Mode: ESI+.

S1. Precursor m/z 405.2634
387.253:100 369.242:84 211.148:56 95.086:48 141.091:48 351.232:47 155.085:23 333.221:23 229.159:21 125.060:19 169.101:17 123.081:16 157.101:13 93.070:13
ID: C24H37O5+; most likely C24H36O5 as [M+H]+. No structure assigned. RT = 216 s.
Chance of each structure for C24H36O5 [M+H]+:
  7beta-hydroxy-3,12-dioxo-5beta-cholan-24-oate, CC(CCC(=O)O)C1CCC2C3C(O)CC4CC(=O)CCC4(C)C3CC(=O)C12C: 7%
  3alpha,11-Dihydroxy-12-oxo-5beta-chol-9(11)-en-24-oic Acid, CC(CCC(=O)O)C1CCC2C3CCC4CC(O)CCC4(C)C3=C(O)C(=O)C12C: 4%
  6,7-diketolithocholic acid, CC(CCC(=O)O)C1CCC2C3C(=O)C(=O)C4CC(O)CCC4(C)C3CCC12C: 4%
  CC(CCC(=O)O)C1CC(=O)C2=C3CCC4CC(O)CCC4(C)C3CC(O)C21C: 3%
  other: 82%
Fragment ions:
  m/z 93.070 C7H9+
  m/z 95.086 C7H11+
  m/z 123.081 C8H11O+
  m/z 125.060 C7H9O2+
  m/z 141.091 C8H13O2+
  m/z 155.085 C12H11+
  m/z 157.101 C12H13+
  m/z 169.101 C13H13+
  m/z 211.148 C16H19+ (loss of C8H18O5)
  m/z 229.159 C16H21O+ (loss of C8H16O4)
  m/z 333.221 C24H29O+ (loss of H8O4)
  m/z 351.232 C24H31O2+ (loss of 3 H2O)
  m/z 369.242 C24H33O3+ (loss of 2 H2O)
  m/z 387.253 C24H35O4+ (loss of H2O)

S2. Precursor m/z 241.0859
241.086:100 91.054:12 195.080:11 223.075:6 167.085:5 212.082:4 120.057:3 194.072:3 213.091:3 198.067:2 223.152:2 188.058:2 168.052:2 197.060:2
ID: C15H13O3+; most likely C15H12O3 as [M+H]+. No structure assigned. RT = 219 s.
Fragment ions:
  m/z 91.054 C7H7+ (loss of C8H6O3)
  m/z 120.057 C8H8O+•
  m/z 167.085 C13H11+ (loss of C2H2O3)
  m/z 194.072 C14H10O+•
  m/z 195.080 C14H11O+ (loss of CH2O2)
  m/z 197.060 C13H9O2+ (loss of C2H4O)
  m/z 198.067 C13H10O2+•
  m/z 212.082 C14H12O2+•
  m/z 213.091 C14H13O2+ (loss of CO)
  m/z 223.075 C15H11O2+ (loss of H2O)
  m/z 241.086 C15H13O3+ precursor

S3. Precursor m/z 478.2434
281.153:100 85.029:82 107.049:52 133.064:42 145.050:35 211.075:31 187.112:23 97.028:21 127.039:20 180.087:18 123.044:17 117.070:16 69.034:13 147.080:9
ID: Ion formula C25H36NO8+; adduct and structure open. RT = 221 s.
Fragment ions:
  m/z 69.034 C4H5O+
  m/z 85.029 C4H5O2+
  m/z 97.028 C5H5O2+
  m/z 107.049 C7H7O+
  m/z 117.070 C9H9+
  m/z 123.044 C7H7O2+
  m/z 127.039 C6H7O3+
  m/z 133.064 C9H9O+
  m/z 145.050 C6H9O4+
  m/z 147.080 C10H11O+
  m/z 180.087 C6H14NO5+
  m/z 187.112 C13H15O+
  m/z 211.075 C14H11O2+
  m/z 281.153 C19H21O2+ (loss of C6H15NO6)

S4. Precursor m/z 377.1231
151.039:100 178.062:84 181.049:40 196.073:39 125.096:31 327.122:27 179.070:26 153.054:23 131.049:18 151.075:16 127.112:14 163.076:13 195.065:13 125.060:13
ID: C19H21O8+; most likely C19H20O8 as [M+H]+. No structure assigned. RT = 222 s.
Fragment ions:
  m/z 125.060 C7H9O2+
  m/z 125.096 C8H13O+
  m/z 127.112 C8H15O+
  m/z 131.049 C9H7O+
  m/z 151.039 C8H7O3+
  m/z 151.075 C9H11O2+
  m/z 153.054 C8H9O3+
  m/z 163.076 C10H11O2+
  m/z 178.062 C10H10O3+•
  m/z 179.070 C10H11O3+ (loss of C9H10O5)
  m/z 181.049 C9H9O4+ (loss of C10H12O4)
  m/z 195.065 C10H11O4+ (loss of C9H10O4)
  m/z 196.073 C10H12O4+•

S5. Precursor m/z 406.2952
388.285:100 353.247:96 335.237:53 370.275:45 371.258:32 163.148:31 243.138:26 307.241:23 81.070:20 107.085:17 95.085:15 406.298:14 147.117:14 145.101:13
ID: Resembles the [M+H]+ spectrum of 3-alpha-7-beta-12-keto (CC(CCC(=O)O)C1CCC2C3C(O)CC4CC(O)CCC4(C)C3CC(=O)C12C, m/z 407.2792); the precursor differs by +HN -O. Formula C24H39NO4, [M+H]+. The link is tentative. RT = 225 s.
Fragment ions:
  m/z 81.070 C6H9+
  m/z 95.085 C7H11+
  m/z 107.085 C8H11+
  m/z 145.101 C11H13+
  m/z 147.117 C11H15+
  m/z 307.241 C23H31+ (loss of CH9NO4)
  m/z 335.237 C24H31O+ (loss of H9NO3)
  m/z 353.247 C24H33O2+ (loss of 2 H2O + NH3)
  m/z 370.275 C24H36NO2+ (loss of 2 H2O)
  m/z 371.258 C24H35O3+ (loss of H2O + NH3)
  m/z 388.285 C24H38NO3+ (loss of H2O)
  m/z 406.298 C24H40NO4+ precursor

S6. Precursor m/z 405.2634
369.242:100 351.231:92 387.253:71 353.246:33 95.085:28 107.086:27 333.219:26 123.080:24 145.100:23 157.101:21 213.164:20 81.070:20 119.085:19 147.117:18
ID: [M+H]+ of C24H36O5. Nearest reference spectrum 3a-7,12-diketo-cholanic-acid, C12(C)CCC(O)CC1CC(=O)C1C2CC(=O)C2(C)C(C(C)CCC(=O)O)CCC12; the fit is partial, so an isomer is as likely. RT = 239 s.
Fragment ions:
  m/z 95.085 C7H11+
  m/z 107.086 C8H11+
  m/z 119.085 C9H11+
  m/z 145.100 C11H13+
  m/z 147.117 C11H15+
  m/z 157.101 C12H13+
  m/z 351.231 C24H31O2+ (loss of 3 H2O)
  m/z 369.242 C24H33O3+ (loss of 2 H2O)
  m/z 387.253 C24H35O4+ (loss of H2O)

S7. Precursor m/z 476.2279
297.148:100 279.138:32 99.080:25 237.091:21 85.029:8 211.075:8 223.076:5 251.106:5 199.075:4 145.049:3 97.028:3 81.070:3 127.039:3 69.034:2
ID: C25H34NO8+; most likely C25H30O8 as [M+NH4]+. No structure assigned. RT = 241 s.
Chance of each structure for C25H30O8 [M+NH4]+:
  O=C1CCCCc2ccc(O)c(c2)-c2cc(ccc2OC2OC(CO)C(O)C(O)C2O)CC1: 14%
  O=C1CCCCc2ccc(OC3OC(CO)C(O)C(O)C3O)c(c2)Oc2ccc(cc2)CC1: 11%
  other: 75%
Fragment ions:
  m/z 85.029 C4H5O2+
  m/z 99.080 C6H11O+
  m/z 211.075 C14H11O2+
  m/z 223.076 C15H11O2+
  m/z 237.091 C16H13O2+
  m/z 251.106 C17H15O2+
  m/z 279.138 C19H19O2+ (loss of C6H15NO6)
  m/z 297.148 C19H21O3+ (loss of C6H13NO5)

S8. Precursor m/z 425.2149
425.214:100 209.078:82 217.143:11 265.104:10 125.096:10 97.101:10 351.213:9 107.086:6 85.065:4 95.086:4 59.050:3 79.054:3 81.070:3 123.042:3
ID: C20H34NaO8+; most likely C20H34O8 as [M+Na]+. No structure assigned. RT = 247 s.
Fragment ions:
  m/z 59.050 C3H7O+
  m/z 85.065 C5H9O+
  m/z 95.086 C7H11+
  m/z 97.101 C7H13+
  m/z 107.086 C8H11+
  m/z 125.096 C8H13O+
  m/z 209.078 C9H14NaO4+
  m/z 217.143 C11H21O4+
  m/z 265.104 C12H18NaO5+ (loss of C8H16O3)
  m/z 351.213 C18H32NaO5+ (loss of C2H2O3)
  m/z 425.214 C20H34NaO8+ precursor

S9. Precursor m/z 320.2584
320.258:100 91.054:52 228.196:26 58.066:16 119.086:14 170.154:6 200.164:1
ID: C20H34NO2+; most likely C20H34NO2 as [M]+. No structure assigned. Class: Benzene and substituted derivatives. RT = 250 s.
Chance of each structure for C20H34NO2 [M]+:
  C[N+](C)(CCCCCCCCCCC(=O)O)Cc1ccccc1 (in silico): 17%
  other: 83%
Fragment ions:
  m/z 58.066 C3H8N+
  m/z 91.054 C7H7+
  m/z 119.086 C9H11+
  m/z 170.154 C10H20NO+ (loss of C10H14O)
  m/z 228.196 C13H26NO2+ (loss of C7H8)
  m/z 320.258 C20H34NO2+ precursor

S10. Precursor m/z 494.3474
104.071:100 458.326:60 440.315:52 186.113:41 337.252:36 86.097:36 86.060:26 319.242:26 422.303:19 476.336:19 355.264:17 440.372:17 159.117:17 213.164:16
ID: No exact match. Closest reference: Thr-bMCA, CC(O)C(NC(=O)CCC(C)C1CCC2C3C(O)C(O)C4CC(O)CCC4(C)C3CCC12C)C(=O)O ([M+H]+ 510.3425), shifted by -15.9949 (-O). Ion C28H48NO6+, neutral C28H47NO6. The link is tentative. RT = 250 s.
Fragment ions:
  m/z 86.060 C4H8NO+
  m/z 104.071 C4H10NO2+
  m/z 159.117 C12H15+
  m/z 186.113 C9H16NO3+
  m/z 213.164 C16H21+
  m/z 422.303 C25H42O5+•
  m/z 440.315 C28H42NO3+ (loss of 3 H2O)
  m/z 458.326 C28H44NO4+ (loss of 2 H2O)

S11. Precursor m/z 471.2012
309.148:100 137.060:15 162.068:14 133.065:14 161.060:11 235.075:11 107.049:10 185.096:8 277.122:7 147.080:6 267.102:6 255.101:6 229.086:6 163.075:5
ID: Best ion formula, uncertain: C26H31O8+. RT = 253 s.
Fragment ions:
  m/z 107.049 C7H7O+
  m/z 133.065 C9H9O+
  m/z 137.060 C8H9O2+
  m/z 147.080 C10H11O+
  m/z 161.060 C10H9O2+
  m/z 162.068 C10H10O2+•
  m/z 163.075 C10H11O2+
  m/z 185.096 C13H13O+
  m/z 229.086 C14H13O3+
  m/z 235.075 C16H11O2+
  m/z 255.101 C16H15O3+
  m/z 267.102 C17H15O3+
  m/z 277.122 C19H17O2+ (loss of C7H14O6)
  m/z 309.148 C20H21O3+ (loss of C6H10O5)

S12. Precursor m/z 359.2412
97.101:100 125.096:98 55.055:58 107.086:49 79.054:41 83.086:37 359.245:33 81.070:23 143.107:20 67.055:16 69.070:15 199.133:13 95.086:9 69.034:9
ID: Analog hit: Bonactin | CCC(O)CC1CCC(C(C)C(=O)OC(C)CC2CCC(C(C)C(=O)O)O2)O1 | [M+H]+ | delta -42.0106 | -C2H2O. That gives C19H34O6 ([M+H]+). Treat the relationship as a lead only. RT = 255 s.
Fragment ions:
  m/z 55.055 C4H7+
  m/z 67.055 C5H7+
  m/z 69.034 C4H5O+
  m/z 69.070 C5H9+
  m/z 79.054 C6H7+
  m/z 81.070 C6H9+
  m/z 83.086 C6H11+
  m/z 95.086 C7H11+
  m/z 97.101 C7H13+
  m/z 107.086 C8H11+
  m/z 125.096 C8H13O+
  m/z 143.107 C8H15O2+
  m/z 199.133 C11H19O3+ (loss of C8H16O3)
  m/z 359.245 C19H35O6+ precursor

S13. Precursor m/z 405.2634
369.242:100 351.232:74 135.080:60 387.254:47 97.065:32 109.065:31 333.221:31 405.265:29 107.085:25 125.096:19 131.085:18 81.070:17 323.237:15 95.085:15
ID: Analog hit: cholic acid | CC(CCC(=O)O)C1CCC2C3C(O)CC4CC(O)CCC4(C)C3CC(O)C12C | [M+H-H2O]+ | delta +13.9793 | +O -H2. Ion formula C24H37O5+. The scaffold is a hypothesis. RT = 263 s.
Fragment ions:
  m/z 81.070 C6H9+
  m/z 95.085 C7H11+
  m/z 97.065 C6H9O+
  m/z 107.085 C8H11+
  m/z 109.065 C7H9O+
  m/z 131.085 C10H11+
  m/z 135.080 C9H11O+
  m/z 323.237 C23H31O+ (loss of CH6O4)
  m/z 351.232 C24H31O2+ (loss of 3 H2O)
  m/z 369.242 C24H33O3+ (loss of 2 H2O)
  m/z 387.254 C24H35O4+ (loss of H2O)
  m/z 405.265 C24H37O5+ precursor

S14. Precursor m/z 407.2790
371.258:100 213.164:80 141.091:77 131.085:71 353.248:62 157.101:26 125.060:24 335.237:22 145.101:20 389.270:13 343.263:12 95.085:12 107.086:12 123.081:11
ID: C24H38O5, [M+H]+: 3-alpha-7-beta-12-keto or an isomer (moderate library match). CC(CCC(=O)O)C1CCC2C3C(O)CC4CC(O)CCC4(C)C3CC(=O)C12C. RT = 266 s.
Fragment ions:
  m/z 95.085 C7H11+
  m/z 107.086 C8H11+
  m/z 131.085 C10H11+
  m/z 145.101 C11H13+
  m/z 157.101 C12H13+
  m/z 213.164 C16H21+ (loss of C8H18O5)
  m/z 335.237 C24H31O+ (loss of H8O4)
  m/z 343.263 C23H35O2+ (loss of CH2O2 + H2O)
  m/z 353.248 C24H33O2+ (loss of 3 H2O)
  m/z 371.258 C24H35O3+ (loss of 2 H2O)

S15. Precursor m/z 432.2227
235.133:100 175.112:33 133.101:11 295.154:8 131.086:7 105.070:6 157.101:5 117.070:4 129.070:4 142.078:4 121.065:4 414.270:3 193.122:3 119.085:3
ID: C20H34NO9+; most likely C20H30O9 as [M+NH4]+. No structure assigned. RT = 272 s.
Fragment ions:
  m/z 105.070 C8H9+
  m/z 131.086 C10H11+
  m/z 133.101 C10H13+
  m/z 157.101 C12H13+
  m/z 175.112 C12H15O+
  m/z 235.133 C14H19O3+ (loss of C6H15NO6)
  m/z 295.154 C16H23O5+ (loss of C4H11NO4)

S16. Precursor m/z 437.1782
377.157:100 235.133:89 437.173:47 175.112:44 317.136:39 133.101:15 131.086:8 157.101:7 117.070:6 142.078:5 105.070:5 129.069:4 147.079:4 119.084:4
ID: C20H30NaO9+; most likely C20H30O9 as [M+Na]+. No structure assigned. Class: Carboxylic acids and derivatives. RT = 273 s.
Chance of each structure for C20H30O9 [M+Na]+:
  C=C(CCOC(C)=O)CC1CC(OC(C)=O)C(OC(C)=O)C(CCOC(C)=O)O1: 11%
  CC(=O)OC(C)CC(CC(CC1CC2CC(CC(=O)O2)O1)OC(C)=O)OC(C)=O (in silico): 9%
  CC(=O)OC(C)CC(CC(CC1CC(OC(C)=O)C=CO1)OC(C)=O)OC(C)=O (in silico): 5%
  C=CC(CC(COC(C)=O)OC(C)=O)OC(C=C)CC(COC(C)=O)OC(C)=O: 4%
  other: 71%
Fragment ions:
  m/z 105.070 C8H9+
  m/z 117.070 C9H9+
  m/z 129.069 C10H9+
  m/z 131.086 C10H11+
  m/z 133.101 C10H13+
  m/z 157.101 C12H13+
  m/z 175.112 C12H15O+
  m/z 235.133 C14H19O3+
  m/z 317.136 C16H22NaO5+ (loss of C4H8O4)
  m/z 377.157 C18H26NaO7+ (loss of C2H4O2)
  m/z 437.173 C20H30NaO9+ precursor

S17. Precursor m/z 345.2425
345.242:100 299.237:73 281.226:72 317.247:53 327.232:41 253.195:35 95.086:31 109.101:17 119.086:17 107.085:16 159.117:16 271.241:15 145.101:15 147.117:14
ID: Level 3: related to the [M+H-H2O]+ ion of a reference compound, CC1(C(=O)O)CCCC2(C)C1CCC13CC(CCC21)C1(CO)OC31, with +C2H4 (+28.0313 Da). Ion formula C22H33O3+. The link is tentative. RT = 274 s.
Fragment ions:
  m/z 95.086 C7H11+
  m/z 107.085 C8H11+
  m/z 109.101 C8H13+
  m/z 119.086 C9H11+
  m/z 145.101 C11H13+
  m/z 147.117 C11H15+ (loss of C11H18O3)
  m/z 159.117 C12H15+ (loss of C10H18O3)
  m/z 253.195 C19H25+ (loss of C3H8O3)
  m/z 281.226 C21H29+ (loss of CH2O2 + H2O)
  m/z 299.237 C21H31O+ (loss of CH2O2)
  m/z 327.232 C22H31O2+ (loss of H2O)
  m/z 345.242 C22H33O3+ precursor

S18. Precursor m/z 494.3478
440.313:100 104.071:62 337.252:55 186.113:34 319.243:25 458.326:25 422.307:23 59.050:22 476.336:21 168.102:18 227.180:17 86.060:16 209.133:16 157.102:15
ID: C28H48NO6+; most likely C28H47NO6 as [M+H]+. No structure assigned. Class: Steroids and steroid derivatives. RT = 282 s.
Chance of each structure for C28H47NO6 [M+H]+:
  CCOC(=O)CNC(=O)CCC(C)C1CCC2C3C(O)CC4CC(O)CCC4(C)C3CC(O)C12C: 5%
  CC(CCC(=O)NCCCC(=O)O)C1CCC2C3C(O)CC4CC(O)CCC4(C)C3CC(O)C12C (in silico): 5%
  other: 90%
Fragment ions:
  m/z 59.050 C3H7O+
  m/z 86.060 C4H8NO+
  m/z 104.071 C4H10NO2+
  m/z 157.102 C12H13+
  m/z 168.102 C9H14NO2+
  m/z 186.113 C9H16NO3+
  m/z 209.133 C16H17+
  m/z 440.313 C25H44O6+•
  m/z 458.326 C28H44NO4+ (loss of 2 H2O)
  m/z 476.336 C28H46NO5+ (loss of H2O)

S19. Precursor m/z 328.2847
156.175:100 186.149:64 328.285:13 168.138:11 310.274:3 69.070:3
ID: Ion formula C19H38NO3+; adduct and structure open. RT = 284 s.
Fragment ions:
  m/z 156.175 C10H22N+ (loss of C9H16O3)
  m/z 168.138 C10H18NO+ (loss of C9H20O2)
  m/z 186.149 C10H20NO2+ (loss of C9H18O)
  m/z 328.285 C19H38NO3+ precursor

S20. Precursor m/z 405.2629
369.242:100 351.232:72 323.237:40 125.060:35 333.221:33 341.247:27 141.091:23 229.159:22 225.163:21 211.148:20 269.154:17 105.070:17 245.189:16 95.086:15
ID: C24H37O5+; most likely C24H36O5 as [M+H]+. No structure assigned. Class: Steroids and steroid derivatives. RT = 292 s.
Chance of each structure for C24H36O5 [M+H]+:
  12alpha-hydroxy-3,7-diketocholanic acid, CC(CCC(=O)O)C1CCC2C3C(=O)CC4CC(=O)CCC4(C)C3CC(O)C12C: 15%
  3alpha,12alpha-Dihydroxy-6-oxo-5beta-chol-7-en-24-oic Acid, CC(CCC(=O)O)C1CCC2C3=CC(=O)C4CC(O)CCC4(C)C3CC(O)C21C: 9%
  6,7-diketolithocholic acid, CC(CCC(=O)O)C1CCC2C3C(=O)C(=O)C4CC(O)CCC4(C)C3CCC12C: 4%
  3alpha-Hydroxy-1,7-dioxo-5beta-cholan-24-oic Acid, CC(CCC(=O)O)C1CCC2C3C(=O)CC4CC(O)CC(=O)C4(C)C3CCC12C: 4%
  2beta,3beta-Dihydroxy-6-oxo-5alpha-chol-7-en-24-oic acid, CC(CCC(=O)O)C1CCC2C3=CC(=O)C4CC(O)C(O)CC4(C)C3CCC21C: 3%
  other: 65%
Fragment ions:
  m/z 95.086 C7H11+
  m/z 105.070 C8H9+
  m/z 125.060 C7H9O2+
  m/z 141.091 C8H13O2+
  m/z 211.148 C16H19+ (loss of C8H18O5)
  m/z 225.163 C17H21+ (loss of C7H16O5)
  m/z 229.159 C16H21O+ (loss of C8H16O4)
  m/z 245.189 C17H25O+ (loss of C7H12O4)
  m/z 323.237 C23H31O+ (loss of CH6O4)
  m/z 333.221 C24H29O+ (loss of H8O4)
  m/z 341.247 C23H33O2+ (loss of CH2O2 + H2O)
  m/z 351.232 C24H31O2+ (loss of 3 H2O)
  m/z 369.242 C24H33O3+ (loss of 2 H2O)

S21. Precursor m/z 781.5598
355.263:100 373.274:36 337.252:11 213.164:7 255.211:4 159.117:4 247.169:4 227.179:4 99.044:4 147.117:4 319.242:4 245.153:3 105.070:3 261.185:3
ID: Ion formula C48H77O8+; adduct and structure open. RT = 296 s.
Fragment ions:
  m/z 159.117 C12H15+
  m/z 213.164 C16H21+
  m/z 255.211 C19H27+
  m/z 337.252 C24H33O+
  m/z 355.263 C24H35O2+
  m/z 373.274 C24H37O3+

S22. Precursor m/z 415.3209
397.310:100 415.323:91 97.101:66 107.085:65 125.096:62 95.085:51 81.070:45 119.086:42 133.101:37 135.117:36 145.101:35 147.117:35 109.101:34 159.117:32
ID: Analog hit: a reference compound | CCOC(=O)CCC(C)C1CCC2C3CCC4CC(O)CCC4(C)C3CC(O)C12C | [M+H-H2O]+ | delta +12.0000 | +C. That gives C27H43O3+. Treat the relationship as a lead only. RT = 300 s.
Fragment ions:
  m/z 81.070 C6H9+
  m/z 95.085 C7H11+
  m/z 107.085 C8H11+
  m/z 109.101 C8H13+
  m/z 119.086 C9H11+
  m/z 133.101 C10H13+
  m/z 135.117 C10H15+
  m/z 145.101 C11H13+
  m/z 147.117 C11H15+
  m/z 159.117 C12H15+
  m/z 397.310 C27H41O2+ (loss of H2O)
  m/z 415.323 C27H43O3+ precursor

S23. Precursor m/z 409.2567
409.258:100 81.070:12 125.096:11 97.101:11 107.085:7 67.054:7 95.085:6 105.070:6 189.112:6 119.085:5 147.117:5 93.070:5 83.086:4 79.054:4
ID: Formula only (level 4): ion C23H37O6+; adduct uncertain. RT = 308 s.
Fragment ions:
  m/z 67.054 C5H7+
  m/z 79.054 C6H7+
  m/z 81.070 C6H9+
  m/z 83.086 C6H11+
  m/z 93.070 C7H9+
  m/z 95.085 C7H11+
  m/z 97.101 C7H13+
  m/z 105.070 C8H9+
  m/z 107.085 C8H11+
  m/z 119.085 C9H11+
  m/z 125.096 C8H13O+
  m/z 147.117 C11H15+
  m/z 189.112 C9H17O4+
  m/z 409.258 C23H37O6+ precursor

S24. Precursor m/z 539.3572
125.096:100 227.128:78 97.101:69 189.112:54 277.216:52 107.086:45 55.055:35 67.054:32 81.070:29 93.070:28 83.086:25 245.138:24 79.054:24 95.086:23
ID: Best ion formula, uncertain: C30H51O8+. RT = 314 s.
Fragment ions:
  m/z 55.055 C4H7+
  m/z 67.054 C5H7+
  m/z 79.054 C6H7+
  m/z 81.070 C6H9+
  m/z 83.086 C6H11+
  m/z 93.070 C7H9+
  m/z 95.086 C7H11+
  m/z 97.101 C7H13+
  m/z 107.086 C8H11+
  m/z 125.096 C8H13O+
  m/z 189.112 C9H17O4+
  m/z 227.128 C12H19O4+
  m/z 245.138 C12H21O5+
  m/z 277.216 C18H29O2+

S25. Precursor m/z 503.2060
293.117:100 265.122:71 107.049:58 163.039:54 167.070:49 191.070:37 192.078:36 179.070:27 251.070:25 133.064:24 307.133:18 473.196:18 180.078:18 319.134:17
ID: Ion formula C30H31O7+; adduct and structure open. RT = 318 s.
Fragment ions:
  m/z 107.049 C7H7O+
  m/z 133.064 C9H9O+
  m/z 163.039 C9H7O3+
  m/z 167.070 C9H11O3+
  m/z 179.070 C10H11O3+
  m/z 180.078 C10H12O3+•
  m/z 191.070 C11H11O3+
  m/z 192.078 C11H12O3+•
  m/z 251.070 C16H11O3+
  m/z 265.122 C18H17O2+
  m/z 293.117 C19H17O3+
  m/z 307.133 C20H19O3+ (loss of C10H12O4)
  m/z 473.196 C29H29O6+ (loss of CH2O)

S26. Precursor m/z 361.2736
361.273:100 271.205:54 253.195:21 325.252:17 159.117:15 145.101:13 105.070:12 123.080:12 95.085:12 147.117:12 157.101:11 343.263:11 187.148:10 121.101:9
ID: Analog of Dihydrotestosterone (CC12CCC3C(CCC4CC(=O)CCC43C)C1CCC2O); mass difference +70.0419, +C4H6O. Formula C23H36O3, [M+H]+. The scaffold is a hypothesis. RT = 318 s.
Fragment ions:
  m/z 95.085 C7H11+
  m/z 105.070 C8H9+
  m/z 121.101 C9H13+
  m/z 145.101 C11H13+
  m/z 147.117 C11H15+
  m/z 157.101 C12H13+
  m/z 159.117 C12H15+
  m/z 187.148 C14H19+ (loss of C9H18O3)
  m/z 271.205 C19H27O+ (loss of C4H10O2)
  m/z 325.252 C23H33O+ (loss of 2 H2O)
  m/z 343.263 C23H35O2+ (loss of H2O)
  m/z 361.273 C23H37O3+ precursor

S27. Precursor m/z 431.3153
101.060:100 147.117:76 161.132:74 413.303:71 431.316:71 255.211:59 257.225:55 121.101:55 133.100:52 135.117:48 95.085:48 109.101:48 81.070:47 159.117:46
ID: Level 3: related to the [M+H-H2O]+ ion of Tigogenin, CC1CCC2(OC1)OC1CC3C4CCC5CC(O)CCC5(C)C4CCC3(C)C1C2C, with +O2 (+31.9898 Da). Ion formula C27H43O4+. The formula is firmer than the structure. RT = 320 s.
Fragment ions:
  m/z 81.070 C6H9+
  m/z 95.085 C7H11+
  m/z 101.060 C5H9O2+
  m/z 109.101 C8H13+
  m/z 121.101 C9H13+
  m/z 133.100 C10H13+
  m/z 135.117 C10H15+
  m/z 147.117 C11H15+
  m/z 159.117 C12H15+
  m/z 161.132 C12H17+
  m/z 255.211 C19H27+ (loss of C8H16O4)
  m/z 431.316 C27H43O4+ precursor

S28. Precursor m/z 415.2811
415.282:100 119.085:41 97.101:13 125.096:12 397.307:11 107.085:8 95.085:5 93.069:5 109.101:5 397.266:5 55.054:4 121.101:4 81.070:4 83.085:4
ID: C24H40NaO4+; most likely C24H40O4 as [M+Na]+. No structure assigned. RT = 323 s.
Chance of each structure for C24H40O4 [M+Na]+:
  Deoxycholic acid, CC(CCC(=O)O)C1CCC2C3CCC4CC(O)CCC4(C)C3CC(O)C12C: 20%
  CCCCCC=CCC(O)C=CC=CC1CCCCC1C(O)CCCC(=O)O: 8%
  CC(CCC(=O)O)C1CC(O)C2C3CCC4CC(O)CCC4(C)C3CCC12C: 6%
  Avideoxycholic acid, CC(CCC(=O)O)C1C(O)CC2C3CCC4CC(O)CCC4(C)C3CCC21C: 6%
  CCCCC1(C(O)C=CC2CCC(=O)C2CCCCCCCC(=O)O)CCC1: 6%
  other: 54%
Fragment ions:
  m/z 55.054 C4H7+
  m/z 81.070 C6H9+
  m/z 83.085 C6H11+
  m/z 93.069 C7H9+
  m/z 95.085 C7H11+
  m/z 97.101 C7H13+
  m/z 107.085 C8H11+
  m/z 109.101 C8H13+
  m/z 119.085 C9H11+
  m/z 121.101 C9H13+
  m/z 125.096 C8H13O+
  m/z 415.282 C24H40NaO4+ precursor

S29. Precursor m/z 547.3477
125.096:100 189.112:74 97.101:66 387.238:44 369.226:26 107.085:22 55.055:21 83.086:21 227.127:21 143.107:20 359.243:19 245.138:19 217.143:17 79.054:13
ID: C28H51O10+; most likely C28H50O10 as [M+H]+. No structure assigned. RT = 324 s.
Fragment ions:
  m/z 55.055 C4H7+
  m/z 79.054 C6H7+
  m/z 83.086 C6H11+
  m/z 97.101 C7H13+
  m/z 107.085 C8H11+
  m/z 125.096 C8H13O+
  m/z 143.107 C8H15O2+
  m/z 189.112 C9H17O4+
  m/z 217.143 C11H21O4+
  m/z 227.127 C12H19O4+
  m/z 245.138 C12H21O5+
  m/z 359.243 C19H35O6+ (loss of C9H16O4)
  m/z 369.226 C20H33O6+ (loss of C8H18O4)
  m/z 387.238 C20H35O7+ (loss of C8H16O3)

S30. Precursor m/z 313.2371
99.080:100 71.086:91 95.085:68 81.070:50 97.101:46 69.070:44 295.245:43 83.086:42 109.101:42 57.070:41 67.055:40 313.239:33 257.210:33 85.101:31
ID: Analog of MG 16:1; mass difference -16.0313, -CH4. Ion C18H33O4+, neutral C18H32O4. The link is tentative. RT = 338 s.
Fragment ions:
  m/z 57.070 C4H9+
  m/z 67.055 C5H7+
  m/z 69.070 C5H9+
  m/z 71.086 C5H11+
  m/z 81.070 C6H9+
  m/z 83.086 C6H11+
  m/z 85.101 C6H13+
  m/z 95.085 C7H11+
  m/z 97.101 C7H13+
  m/z 109.101 C8H13+
  m/z 313.239 C18H33O4+ precursor

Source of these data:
Source given for the study: environmental samples
Instrument: Q Exactive
Preparation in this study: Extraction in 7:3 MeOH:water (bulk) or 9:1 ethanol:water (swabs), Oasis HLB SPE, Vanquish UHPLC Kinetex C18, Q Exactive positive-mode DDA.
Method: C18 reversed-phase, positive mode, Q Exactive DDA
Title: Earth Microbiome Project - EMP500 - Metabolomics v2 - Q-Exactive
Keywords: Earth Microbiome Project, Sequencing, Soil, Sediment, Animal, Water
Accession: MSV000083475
